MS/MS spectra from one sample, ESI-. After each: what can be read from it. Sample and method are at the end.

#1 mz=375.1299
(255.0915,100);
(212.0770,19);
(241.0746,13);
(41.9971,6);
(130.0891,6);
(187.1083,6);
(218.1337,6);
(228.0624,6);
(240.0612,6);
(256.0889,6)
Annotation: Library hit: Riboflavin; C17H20N4O6; [M-H]-; Cc1cc2nc3c(=O)[nH]c(=O)nc-3n(CC(O)C(O)C(O)CO)c2cc1C. A positional isomer or stereoisomer could give the same spectrum. Class: Pteridines and derivatives. RT = 3.5 min.
Peaks: 240.0612 = C9H10N3O5- (loss of C8H9NO)

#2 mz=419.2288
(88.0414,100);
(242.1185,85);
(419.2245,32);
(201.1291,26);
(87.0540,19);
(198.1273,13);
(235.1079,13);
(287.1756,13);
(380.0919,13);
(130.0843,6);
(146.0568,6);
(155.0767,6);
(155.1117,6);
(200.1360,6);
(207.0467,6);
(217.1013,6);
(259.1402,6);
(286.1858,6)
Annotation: C21H31N4O5-; most likely C21H32N4O5 as [M-H]-. No structure assigned. Class: Polypeptides. Confidence 0.92. RT = 3.7 min.
Ranked candidates for C21H32N4O5 [M-H]-: CC(C)CC(NC(=O)C(Cc1ccccc1)NC(=O)C(C)N)C(=O)NC(C)C(=O)O (in silico): 0.12; CCC(C)C(NC(=O)C(Cc1ccccc1)NC(=O)C(C)N)C(=O)NC(C)C(=O)O (in silico): 0.05; not listed: 0.83
Peaks: 287.1756 = C17H23N2O2- (loss of C4H8N2O3); 259.1402 = C10H19N4O4- (loss of C11H12O); 242.1185 = C15H16NO2- (loss of C6H15N3O3); 235.1079 = C12H15N2O3- (loss of C9H16N2O2); 217.1013 = C17H13-; 201.1291 = C14H17O-; 198.1273 = C14H16N-; 146.0568 = C4H8N3O3-; 88.0414 = C3H6NO2-

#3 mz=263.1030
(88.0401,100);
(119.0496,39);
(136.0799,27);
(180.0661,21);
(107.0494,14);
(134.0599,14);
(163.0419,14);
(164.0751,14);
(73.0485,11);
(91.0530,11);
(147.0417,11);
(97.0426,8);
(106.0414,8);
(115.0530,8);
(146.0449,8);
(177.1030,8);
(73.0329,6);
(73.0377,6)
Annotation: C13H15N2O4-; most likely C13H16N2O4 as [M-H]-. No structure assigned. Class: Carboxylic acids and derivatives. Confidence 0.90. RT = 3.7 min.
Peaks: 180.0661 = C9H10NO3- (loss of C4H5NO); 177.1030 = C10H13N2O- (loss of C3H2O3); 147.0417 = C4H7N2O4- (loss of C9H8); 146.0449 = C5H8NO4- (loss of C8H7N); 134.0599 = C8H8NO- (loss of C5H7NO3); 119.0496 = C8H7O- (loss of C5H8N2O3); 107.0494 = C7H7O- (loss of C6H8N2O3); 88.0401 = C3H6NO2- (loss of C10H9NO2)

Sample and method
Organism or sample type: Homo sapiens
Instrument: ABI Sciex 6600 TripleTOF
Preparation in this study: Cells washed with PBS, extracted with cold methanol/acetonitrile (1:1), dried, redissolved in acetonitrile/water; HILIC (BEH Amide) with ammonium acetate/hydroxide and acetonitrile gradient; AB Sciex 6600 TripleTOF, positive and negative modes.
Strain: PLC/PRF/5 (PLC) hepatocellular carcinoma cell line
Genotype: wild type
Material: Cultured cells
Sample: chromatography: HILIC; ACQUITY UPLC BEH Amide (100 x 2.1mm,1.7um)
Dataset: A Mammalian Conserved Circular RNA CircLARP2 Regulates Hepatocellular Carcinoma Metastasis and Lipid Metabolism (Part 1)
